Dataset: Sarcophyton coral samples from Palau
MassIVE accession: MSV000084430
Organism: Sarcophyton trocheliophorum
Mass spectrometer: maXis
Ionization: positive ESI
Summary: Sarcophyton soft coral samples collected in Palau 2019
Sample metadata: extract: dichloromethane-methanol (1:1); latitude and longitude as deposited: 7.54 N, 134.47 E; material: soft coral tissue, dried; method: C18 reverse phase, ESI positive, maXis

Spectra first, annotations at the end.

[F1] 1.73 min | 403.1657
tall | 369.1582 [C21H23NO5+•]
medium | 149.0699; 219.0460 [C12H8FO3+]; 257.0609 [C15H10FO3+]; 303.1074; 339.1103 [C19H17NO5+•]; 343.1392; 370.1614; 371.1646; 403.1674 [C21H24FN2O5+ precursor]
[F2] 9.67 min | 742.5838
tall | 184.0519 [C12H8O2+•]; 262.2387
medium | 185.0546; 263.2428; 280.2511; 544.5112; 545.5117; 562.5152
short | 250.2371; 724.5720 [C42H78NO8+ (loss of H2O)]
[F3] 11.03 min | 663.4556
tall | 439.1982; 495.2631; 496.2660; 551.3265 [C34H48O4P+]; 552.3300; 607.3919 [C38H56O4P+ (loss of C4H8)]
medium | 383.1323; 440.1992; 608.3933; 663.4543 [C42H64O4P+ precursor]

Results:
F1 (403.1657): C21H24FN2O5+ fits the precursor and fragments; [M+H]+ of C21H23FN2O5. Structure not assigned.
F2 (742.5838): Ion formula C42H80NO9+; adduct and structure open.
F3 (663.4556): Neutral formula C42H63O4P ([M+H]+); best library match Tris(2,4-di-tert-butylphenyl)phosphate, SMILES CC(C)(C)c1ccc(OP(=O)(Oc2ccc(C(C)(C)C)cc2C(C)(C)C)Oc2ccc(C(C)(C)C)cc2C(C)(C)C)c(C(C)(C)C)c1.
